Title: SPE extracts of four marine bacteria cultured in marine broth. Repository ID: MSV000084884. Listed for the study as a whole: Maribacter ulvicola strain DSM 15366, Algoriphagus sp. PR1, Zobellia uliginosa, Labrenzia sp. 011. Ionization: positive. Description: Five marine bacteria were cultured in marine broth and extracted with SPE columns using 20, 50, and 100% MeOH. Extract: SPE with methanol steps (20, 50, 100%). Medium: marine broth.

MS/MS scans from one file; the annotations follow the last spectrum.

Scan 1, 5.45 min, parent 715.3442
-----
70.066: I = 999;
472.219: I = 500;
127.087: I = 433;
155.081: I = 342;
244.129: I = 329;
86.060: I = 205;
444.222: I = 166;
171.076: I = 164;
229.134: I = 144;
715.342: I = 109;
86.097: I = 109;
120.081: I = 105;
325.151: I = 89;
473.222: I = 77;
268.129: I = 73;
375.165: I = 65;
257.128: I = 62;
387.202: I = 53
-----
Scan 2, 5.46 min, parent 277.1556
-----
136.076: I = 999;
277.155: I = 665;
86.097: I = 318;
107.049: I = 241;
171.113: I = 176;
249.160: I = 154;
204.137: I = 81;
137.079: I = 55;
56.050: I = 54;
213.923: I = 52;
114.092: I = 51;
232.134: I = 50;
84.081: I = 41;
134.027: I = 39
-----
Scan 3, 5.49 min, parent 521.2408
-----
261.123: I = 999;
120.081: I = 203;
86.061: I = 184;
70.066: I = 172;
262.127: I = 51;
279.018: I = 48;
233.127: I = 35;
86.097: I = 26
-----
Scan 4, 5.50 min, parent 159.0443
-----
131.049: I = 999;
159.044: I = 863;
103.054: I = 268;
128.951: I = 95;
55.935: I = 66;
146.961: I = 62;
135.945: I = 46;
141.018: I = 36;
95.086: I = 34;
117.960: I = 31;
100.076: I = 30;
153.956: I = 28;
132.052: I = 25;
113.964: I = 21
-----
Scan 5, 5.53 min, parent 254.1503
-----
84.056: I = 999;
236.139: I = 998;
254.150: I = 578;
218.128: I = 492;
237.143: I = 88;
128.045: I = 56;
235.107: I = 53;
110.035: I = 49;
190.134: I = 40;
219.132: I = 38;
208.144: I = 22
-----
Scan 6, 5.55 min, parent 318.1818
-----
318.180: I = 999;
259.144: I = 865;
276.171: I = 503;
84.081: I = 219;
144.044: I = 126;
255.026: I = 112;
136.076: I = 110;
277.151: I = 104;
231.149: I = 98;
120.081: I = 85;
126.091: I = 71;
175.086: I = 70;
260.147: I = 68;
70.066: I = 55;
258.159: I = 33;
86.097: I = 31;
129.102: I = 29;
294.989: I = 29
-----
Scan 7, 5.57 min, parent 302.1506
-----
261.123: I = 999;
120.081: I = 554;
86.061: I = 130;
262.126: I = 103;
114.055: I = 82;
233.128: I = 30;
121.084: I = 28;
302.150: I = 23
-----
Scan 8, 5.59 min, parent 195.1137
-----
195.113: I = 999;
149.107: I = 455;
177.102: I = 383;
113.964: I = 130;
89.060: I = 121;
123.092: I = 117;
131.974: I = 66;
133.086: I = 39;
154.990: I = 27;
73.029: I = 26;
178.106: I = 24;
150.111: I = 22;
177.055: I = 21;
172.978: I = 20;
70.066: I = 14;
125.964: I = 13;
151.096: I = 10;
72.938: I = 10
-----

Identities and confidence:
1 (715.3442): C33H47N8O10+; most likely C33H46N8O10 as [M+H]+. No structure assigned. Likely class: Polypeptides.
Peak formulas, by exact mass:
  715.342 C33H47N8O10+ (precursor)
  257.128 C15H17N2O2+
  244.129 C10H18N3O4+
  229.134 C14H17N2O+
  171.076 C7H11N2O3+
  155.081 C7H11N2O2+
  127.087 C6H11N2O+
  120.081 C8H10N+
  86.097 C5H12N+
  86.060 C4H8NO+
  70.066 C4H8N+
2 (277.1556): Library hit: Cyclo(Tyr-Leu); C15H20N2O3; [M+H]+; N1C(=O)C(CC(C)C)NC(=O)C1Cc1ccc(O)cc1. No standard was run, so an isomer is possible. Compound class: Carboxylic acids and derivatives.
Peak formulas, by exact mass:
  277.155 C15H21N2O3+ (precursor)
  249.160 C14H21N2O2+ (loss of CO)
  232.134 C14H18NO2+ (loss of CH3NO)
  171.113 C8H15N2O2+
  136.076 C8H10NO+
  107.049 C7H7O+
  86.097 C5H12N+
3 (521.2408): Composition C28H33N4O6+; not identified further. Likely class: Carboxylic acids and derivatives. Confidence 1.00.
Peak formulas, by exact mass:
  261.123 C14H17N2O3+
  120.081 C8H10N+
  86.061 C4H8NO+
  70.066 C4H8N+
4 (159.0443): Composition C10H7O2+; not identified further.
Chance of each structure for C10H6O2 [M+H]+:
  1,2-Naphthoquinone, O=C1C=Cc2ccccc2C1=O 21%
  1,4-Naphthoquinone, O=C1C=CC(=O)c2ccccc21 7%
  3-methylideneindene-1,2-dione, C=C1C(=O)C(=O)c2ccccc21 5%
  other 67%
Peak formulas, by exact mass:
  159.044 C10H7O2+ (precursor)
  131.049 C9H7O+ (loss of CO)
  103.054 C8H7+ (loss of C2O2)
5 (254.1503): C12H20N3O3+; most likely C12H19N3O3 as [M+H]+. No structure assigned. Confidence 0.82.
Peak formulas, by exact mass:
  254.150 C12H20N3O3+ (precursor)
  236.139 C12H18N3O2+ (loss of H2O)
  218.128 C12H16N3O+ (loss of 2 H2O)
  128.045 C4H6N3O2+
  110.035 C4H4N3O+
  84.056 C3H6N3+
6 (318.1818): C17H24N3O3+; most likely C17H23N3O3 as [M+H]+. No structure assigned. Confidence 0.93.
Chance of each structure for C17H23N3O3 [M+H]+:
  CC(=O)NCCCCC1NC(=O)C(Cc2ccccc2)NC1=O (in silico) 17%
  other 83%
Peak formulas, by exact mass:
  318.180 C17H24N3O3+ (precursor)
  276.171 C15H22N3O2+ (loss of C2H2O)
  259.144 C15H19N2O2+ (loss of C2H5NO)
  231.149 C14H19N2O+ (loss of C3H5NO2)
  175.086 C10H11N2O+
  144.044 C9H6NO+
  136.076 C8H10NO+
  126.091 C7H12NO+
  120.081 C8H10N+
  84.081 C5H10N+
  70.066 C4H8N+
7 (302.1506): Composition C16H20N3O3+; not identified further. Another ion of the same compound would help confirm this. Confidence 0.92.
Peak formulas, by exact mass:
  302.150 C16H20N3O3+ (precursor)
  261.123 C14H17N2O3+ (loss of C2H3N)
  120.081 C8H10N+
  114.055 C5H8NO2+
  86.061 C4H8NO+
8 (195.1137): Composition C10H15N2O2+; not identified further. Confidence 0.99.
Chance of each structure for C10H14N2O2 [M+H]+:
  3-ethyl-4-(1H-imidazol-5-ylmethyl)oxolan-2-one, CCC1C(=O)OCC1Cc1cnc[nH]1 11%
  Laccarin, CC(O)=C1C(O)=NC2C1=NCCC2C 7%
  3-(4,5,6,7-tetrahydro-1H-benzimidazol-2-yl)propanoic acid, O=C(O)CCc1nc2c([nH]1)CCCC2 4%
  other 78%
Peak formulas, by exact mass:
  195.113 C10H15N2O2+ (precursor)
  177.102 C10H13N2O+ (loss of H2O)
  149.107 C9H13N2+ (loss of CH2O2)
  123.092 C7H11N2+ (loss of C3H4O2)
  73.029 C3H5O2+
